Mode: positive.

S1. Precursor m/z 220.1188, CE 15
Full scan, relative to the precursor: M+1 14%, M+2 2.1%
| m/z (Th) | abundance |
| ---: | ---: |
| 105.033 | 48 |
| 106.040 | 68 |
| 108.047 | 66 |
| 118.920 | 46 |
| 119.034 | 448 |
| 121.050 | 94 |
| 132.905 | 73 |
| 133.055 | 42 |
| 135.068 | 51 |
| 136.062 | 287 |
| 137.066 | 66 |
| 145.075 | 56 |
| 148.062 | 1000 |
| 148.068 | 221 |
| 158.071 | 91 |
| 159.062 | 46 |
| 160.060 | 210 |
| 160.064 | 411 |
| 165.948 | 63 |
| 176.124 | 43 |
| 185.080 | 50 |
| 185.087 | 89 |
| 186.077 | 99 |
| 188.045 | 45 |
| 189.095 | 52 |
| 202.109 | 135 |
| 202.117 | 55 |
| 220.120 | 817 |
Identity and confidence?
Composition C10H14N5O+; not identified further. Likely class: Imidazopyrimidines. Estimated probability 0.93. RT 1.0 min.
Possible structures for C10H13N5O [M+H]+ (probability): Zeatin, CC(=CCNc1nc[nH]c2ncnc1-2)CO, p=35%; something else, p=65%
Annotated peaks: 105.033 C7H5O+; 106.040 C5H4N3+; 119.034 C5H3N4+; 121.050 C5H5N4+ (loss of C5H9NO); 136.062 C5H6N5+ (loss of C5H8O); 145.075 C9H9N2+ (loss of CH5N3O); 148.062 C6H6N5+ (loss of C4H8O); 158.071 C9H8N3+ (loss of CH6N2O); 186.077 C9H8N5+ (loss of CH6O); 202.109 C10H12N5+ (loss of H2O); 220.120 precursor

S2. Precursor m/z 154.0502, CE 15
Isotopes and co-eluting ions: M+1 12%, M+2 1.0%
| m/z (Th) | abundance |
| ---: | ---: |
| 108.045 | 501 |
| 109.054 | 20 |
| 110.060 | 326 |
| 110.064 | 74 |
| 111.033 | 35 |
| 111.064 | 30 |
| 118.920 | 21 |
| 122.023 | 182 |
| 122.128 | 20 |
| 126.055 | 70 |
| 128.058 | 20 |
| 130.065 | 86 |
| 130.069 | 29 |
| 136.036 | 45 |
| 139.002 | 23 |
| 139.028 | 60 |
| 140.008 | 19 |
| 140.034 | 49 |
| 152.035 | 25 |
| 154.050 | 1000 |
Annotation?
Composition C7H8NO3+; not identified further. Likely class: Pyridines and derivatives. Estimated probability 1.00. RT 1.5 min.
Annotated peaks: 108.045 C6H6NO+ (loss of CH2O2); 110.060 C6H8NO+ (loss of CO2); 122.023 C6H4NO2+ (loss of CH4O); 126.055 C6H8NO2+ (loss of CO); 140.034 C6H6NO3+ (loss of CH2); 154.050 precursor

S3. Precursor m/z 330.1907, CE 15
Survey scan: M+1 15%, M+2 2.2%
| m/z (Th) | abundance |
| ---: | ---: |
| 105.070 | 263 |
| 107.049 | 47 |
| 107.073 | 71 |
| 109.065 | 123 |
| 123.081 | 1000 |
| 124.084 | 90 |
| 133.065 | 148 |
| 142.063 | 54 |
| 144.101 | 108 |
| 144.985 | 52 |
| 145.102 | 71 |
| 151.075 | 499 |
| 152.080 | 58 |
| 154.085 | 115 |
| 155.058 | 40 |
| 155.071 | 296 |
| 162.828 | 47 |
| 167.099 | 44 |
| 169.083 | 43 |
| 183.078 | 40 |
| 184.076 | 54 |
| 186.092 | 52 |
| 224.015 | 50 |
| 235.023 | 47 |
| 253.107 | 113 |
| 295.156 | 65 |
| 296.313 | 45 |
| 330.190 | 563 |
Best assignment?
Composition C16H28NO6+; not identified further. Likely class: Fatty Acyls. Estimated probability 0.99. RT 2.2 min.
Annotated peaks: 105.070 C8H9+; 107.049 C7H7O+; 109.065 C7H9O+; 123.081 C8H11O+; 133.065 C9H9O+; 145.102 C11H13+; 151.075 C9H11O2+; 155.071 C8H11O3+; 253.107 C13H17O5+ (loss of C3H11NO); 295.156 C16H23O5+ (loss of H2O + NH3); 330.190 precursor

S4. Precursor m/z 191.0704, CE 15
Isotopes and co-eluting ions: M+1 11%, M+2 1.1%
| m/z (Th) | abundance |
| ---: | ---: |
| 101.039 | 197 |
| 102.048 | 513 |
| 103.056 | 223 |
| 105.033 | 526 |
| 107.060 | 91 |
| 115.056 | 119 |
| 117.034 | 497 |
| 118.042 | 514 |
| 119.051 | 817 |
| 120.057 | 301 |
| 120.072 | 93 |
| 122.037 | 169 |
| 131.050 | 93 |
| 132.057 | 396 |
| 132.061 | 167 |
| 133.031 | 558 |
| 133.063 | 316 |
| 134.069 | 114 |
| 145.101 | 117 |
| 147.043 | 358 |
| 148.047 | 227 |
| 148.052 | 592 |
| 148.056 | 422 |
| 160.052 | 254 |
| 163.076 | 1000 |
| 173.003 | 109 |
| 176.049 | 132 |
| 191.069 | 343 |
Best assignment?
Composition C11H11O3+; not identified further. Estimated probability 1.00. RT 3.1 min.
Annotated peaks: 101.039 C8H5+ (loss of C3H6O3); 105.033 C7H5O+ (loss of C4H6O2); 117.034 C8H5O+ (loss of C3H6O2); 119.051 C8H7O+ (loss of C3H4O2); 131.050 C9H7O+ (loss of C2H4O2); 147.043 C9H7O2+ (loss of C2H4O); 163.076 C10H11O2+ (loss of CO); 191.069 precursor

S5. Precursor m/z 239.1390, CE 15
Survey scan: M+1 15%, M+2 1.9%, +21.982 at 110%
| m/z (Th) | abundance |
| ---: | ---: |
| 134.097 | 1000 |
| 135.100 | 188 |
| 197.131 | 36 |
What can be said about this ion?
Likely formula C12H18N2O3 ([M+H]+, ion C12H19N2O3+). Likely class: Carboxylic acids and derivatives. Estimated probability 0.94. RT 4.1 min.
Possible structures for C12H18N2O3 [M+H]+ (probability): CC(=O)NC(CCCCn1cccc1)C(=O)O (in silico), p=21%; something else, p=79%
Annotated peaks: 134.097 C9H12N+

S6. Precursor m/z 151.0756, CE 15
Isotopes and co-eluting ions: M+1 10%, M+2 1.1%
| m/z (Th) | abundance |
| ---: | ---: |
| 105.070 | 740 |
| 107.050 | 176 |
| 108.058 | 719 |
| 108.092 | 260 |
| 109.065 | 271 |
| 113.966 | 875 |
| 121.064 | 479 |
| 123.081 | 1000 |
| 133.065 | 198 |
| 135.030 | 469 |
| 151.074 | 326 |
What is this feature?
Composition C9H11O2+; not identified further. Estimated probability 0.99. RT 5.2 min.
Possible structures for C9H10O2 [M+H]+ (probability): CC1=CC(=O)C(C)=C(C)C1=O, p=20%; 2-(2-methylpropylidene)cyclopent-4-ene-1,3-dione, CC(C)C=C1C(=O)C=CC1=O, p=11%; CCC1=CC(=O)C(C)=CC1=O, p=10%; something else, p=59%
Annotated peaks: 105.070 C8H9+ (loss of CH2O2); 107.050 C7H7O+ (loss of C2H4O); 109.065 C7H9O+ (loss of C2H2O); 121.064 C8H9O+ (loss of CH2O); 123.081 C8H11O+ (loss of CO); 133.065 C9H9O+ (loss of H2O); 151.074 precursor

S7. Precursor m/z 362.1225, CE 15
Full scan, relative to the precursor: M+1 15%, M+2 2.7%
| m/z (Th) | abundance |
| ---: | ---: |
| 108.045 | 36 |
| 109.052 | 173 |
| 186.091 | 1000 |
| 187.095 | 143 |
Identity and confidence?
Likely formula C18H19NO7 ([M+H]+, ion C18H20NO7+). Likely class: Organooxygen compounds. Estimated probability 0.98. RT 5.6 min.
Possible structures for C18H19NO7 [M+H]+ (probability): O=C(O)C1OC(Oc2ccc(Nc3ccccc3)cc2)C(O)C(O)C1O (in silico), p=19%; something else, p=81%
Annotated peaks: 186.091 C12H12NO+

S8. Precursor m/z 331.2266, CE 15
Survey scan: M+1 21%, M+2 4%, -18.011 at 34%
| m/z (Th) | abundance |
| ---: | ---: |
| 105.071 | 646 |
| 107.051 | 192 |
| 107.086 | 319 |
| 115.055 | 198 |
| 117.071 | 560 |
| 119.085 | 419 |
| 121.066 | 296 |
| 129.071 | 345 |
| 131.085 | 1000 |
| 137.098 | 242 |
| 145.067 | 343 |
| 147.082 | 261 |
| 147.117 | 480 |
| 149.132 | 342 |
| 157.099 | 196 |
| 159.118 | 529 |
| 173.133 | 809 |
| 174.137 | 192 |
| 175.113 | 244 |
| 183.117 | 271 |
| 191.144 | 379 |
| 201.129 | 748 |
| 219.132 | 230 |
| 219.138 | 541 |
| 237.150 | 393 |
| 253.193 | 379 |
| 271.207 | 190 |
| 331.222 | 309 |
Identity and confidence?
Composition C21H31O3+; not identified further. Estimated probability 0.97. RT 6.1 min.
Annotated peaks: 105.071 C8H9+; 107.086 C8H11+; 115.055 C9H7+; 117.071 C9H9+; 119.085 C9H11+; 121.066 C8H9O+; 129.071 C10H9+; 131.085 C10H11+; 137.098 C9H13O+; 147.082 C10H11O+; 147.117 C11H15+; 149.132 C11H17+; 159.118 C12H15+; 173.133 C13H17+; 175.113 C12H15O+; 183.117 C14H15+; 191.144 C13H19O+; 201.129 C14H17O+; 219.138 C14H19O2+; 237.150 C14H21O3+ (loss of C7H10); 271.207 C19H27O+ (loss of C2H4O2)

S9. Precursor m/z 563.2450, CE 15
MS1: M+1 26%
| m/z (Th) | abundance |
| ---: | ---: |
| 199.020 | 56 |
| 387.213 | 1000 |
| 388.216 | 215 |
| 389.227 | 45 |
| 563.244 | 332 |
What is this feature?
Likely formula C27H40O11 ([M+Na]+, ion C27H40NaO11+). Estimated probability 0.98. RT 6.3 min.
Possible structures for C27H40O11 [M+Na]+ (probability): Tetrahydroaldosterone-3-glucuronide, CC12CCC(OC3OC(C(=O)O)C(O)C(O)C3O)CC1CCC1C2C2CC3(C(O)O2)C(C(=O)CO)CCC13, p=16%; CC12CCC(O)CC1CCC1C2C(=O)CC2(C)C1CCC2(O)C(=O)COC1OC(C(=O)O)C(O)C(O)C1O, p=12%; something else, p=72%
Annotated peaks: 199.020 C6H8NaO6+; 387.213 C21H32NaO5+; 389.227 C21H34NaO5+; 563.244 precursor

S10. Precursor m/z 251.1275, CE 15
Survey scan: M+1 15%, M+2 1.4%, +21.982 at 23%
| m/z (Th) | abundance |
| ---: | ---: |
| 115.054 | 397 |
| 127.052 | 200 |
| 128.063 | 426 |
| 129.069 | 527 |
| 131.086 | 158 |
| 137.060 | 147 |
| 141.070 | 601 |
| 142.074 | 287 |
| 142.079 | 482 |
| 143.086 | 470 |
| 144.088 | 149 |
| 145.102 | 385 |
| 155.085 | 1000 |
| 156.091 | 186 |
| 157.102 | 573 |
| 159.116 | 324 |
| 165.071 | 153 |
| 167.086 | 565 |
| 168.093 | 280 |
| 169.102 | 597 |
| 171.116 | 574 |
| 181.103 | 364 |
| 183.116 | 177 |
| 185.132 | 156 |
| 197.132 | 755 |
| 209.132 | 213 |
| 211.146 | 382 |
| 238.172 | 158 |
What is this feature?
Composition C14H19O4+; not identified further. Estimated probability 0.98. RT 6.3 min.
Annotated peaks: 115.054 C9H7+; 129.069 C10H9+; 131.086 C10H11+; 137.060 C8H9O2+; 141.070 C11H9+; 143.086 C11H11+; 145.102 C11H13+; 155.085 C12H11+ (loss of C2H8O4); 157.102 C12H13+ (loss of C2H6O4); 159.116 C12H15+ (loss of C2H4O4); 165.071 C13H9+ (loss of CH10O4); 167.086 C13H11+ (loss of CH8O4); 169.102 C13H13+ (loss of CH6O4); 171.116 C13H15+ (loss of CH4O4)

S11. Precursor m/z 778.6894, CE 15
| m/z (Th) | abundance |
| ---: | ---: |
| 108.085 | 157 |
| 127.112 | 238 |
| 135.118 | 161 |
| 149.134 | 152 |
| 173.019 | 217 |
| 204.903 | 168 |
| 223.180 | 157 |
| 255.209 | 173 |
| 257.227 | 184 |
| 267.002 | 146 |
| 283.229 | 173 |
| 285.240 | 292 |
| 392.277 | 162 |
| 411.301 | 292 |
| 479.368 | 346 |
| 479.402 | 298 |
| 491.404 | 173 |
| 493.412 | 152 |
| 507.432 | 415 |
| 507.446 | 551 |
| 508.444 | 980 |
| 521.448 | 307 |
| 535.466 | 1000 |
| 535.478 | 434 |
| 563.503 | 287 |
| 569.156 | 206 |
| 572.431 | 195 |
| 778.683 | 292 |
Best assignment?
Level 4: C48H92NO6+. RT 12.2 min.
Annotated peaks: 127.112 C8H15O+; 135.118 C10H15+; 149.134 C11H17+; 257.227 C19H29+; 283.229 C17H31O3+; 392.277 C23H38NO4+; 507.446 C32H59O4+; 563.503 C36H67O4+

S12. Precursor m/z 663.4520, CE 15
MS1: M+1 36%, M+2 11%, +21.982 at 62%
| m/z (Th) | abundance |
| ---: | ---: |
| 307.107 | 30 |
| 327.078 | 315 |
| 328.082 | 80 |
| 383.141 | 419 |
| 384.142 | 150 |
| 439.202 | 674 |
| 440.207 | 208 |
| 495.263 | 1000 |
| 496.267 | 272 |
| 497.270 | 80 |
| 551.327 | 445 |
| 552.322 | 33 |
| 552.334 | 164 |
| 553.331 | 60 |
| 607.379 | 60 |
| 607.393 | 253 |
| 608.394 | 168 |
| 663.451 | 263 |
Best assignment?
Putatively Tris(2,4-di-tert-butylphenyl)phosphate (C42H63O4P, [M+H]+): CC(C)(C)c1ccc(OP(=O)(Oc2ccc(C(C)(C)C)cc2C(C)(C)C)Oc2ccc(C(C)(C)C)cc2C(C)(C)C)c(C(C)(C)C)c1. Class: Organic acids and derivatives > Organic phosphoric acids and derivatives. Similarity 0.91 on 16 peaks. RT 12.3 min.
Annotated peaks: 383.141 C22H24O4P+; 439.202 C26H32O4P+; 495.263 C30H40O4P+; 551.327 C34H48O4P+; 607.393 C38H56O4P+ (loss of C4H8); 663.451 precursor

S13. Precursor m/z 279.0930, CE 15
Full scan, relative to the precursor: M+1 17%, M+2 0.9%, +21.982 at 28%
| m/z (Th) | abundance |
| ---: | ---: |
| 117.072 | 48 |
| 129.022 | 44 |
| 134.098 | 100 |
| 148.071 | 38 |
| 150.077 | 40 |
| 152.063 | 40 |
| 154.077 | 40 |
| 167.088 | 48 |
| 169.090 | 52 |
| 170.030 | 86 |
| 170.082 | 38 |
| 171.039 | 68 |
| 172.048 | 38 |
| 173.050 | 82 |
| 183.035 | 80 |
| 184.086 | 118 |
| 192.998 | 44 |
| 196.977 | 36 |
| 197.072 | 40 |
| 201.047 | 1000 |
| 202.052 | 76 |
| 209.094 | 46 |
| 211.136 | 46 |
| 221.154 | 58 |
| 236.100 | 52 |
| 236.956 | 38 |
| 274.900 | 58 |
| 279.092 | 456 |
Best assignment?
Triphenylphosphine oxide, O=P(c1ccccc1)(c1ccccc1)c1ccccc1; C18H15OP, [M+H]+. No standard was run. Likely class: Benzene and substituted derivatives. Estimated probability 1.00. RT 12.5 min.
Possible structures for C18H15OP [M+H]+ (probability): Triphenylphosphine oxide, O=P(c1ccccc1)(c1ccccc1)c1ccccc1, p=100%; something else, p=0%
Annotated peaks: 201.047 C12H10OP+ (loss of C6H6); 279.092 precursor

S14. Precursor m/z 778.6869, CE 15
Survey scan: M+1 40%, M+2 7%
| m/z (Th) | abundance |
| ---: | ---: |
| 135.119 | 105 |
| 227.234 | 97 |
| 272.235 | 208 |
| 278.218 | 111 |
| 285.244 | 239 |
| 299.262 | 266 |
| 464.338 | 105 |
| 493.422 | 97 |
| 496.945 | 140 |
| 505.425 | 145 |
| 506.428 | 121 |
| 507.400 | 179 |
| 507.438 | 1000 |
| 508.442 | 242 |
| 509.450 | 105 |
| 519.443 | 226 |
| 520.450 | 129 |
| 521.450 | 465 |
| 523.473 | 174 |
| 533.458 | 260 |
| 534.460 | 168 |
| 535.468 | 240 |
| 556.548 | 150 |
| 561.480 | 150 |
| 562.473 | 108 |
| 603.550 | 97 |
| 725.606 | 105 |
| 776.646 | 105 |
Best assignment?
Composition C48H92NO6+; not identified further. Likely class: Glycerolipids. Estimated probability 0.91. RT 12.5 min.
Annotated peaks: 285.244 C17H33O3+; 493.422 C31H57O4+; 505.425 C32H57O4+; 507.438 C32H59O4+; 519.443 C33H59O4+; 523.473 C33H63O4+; 533.458 C34H61O4+; 535.468 C34H63O4+; 556.548 C38H70NO+

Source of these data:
Acquired on: Waters SYNAPT G2-S
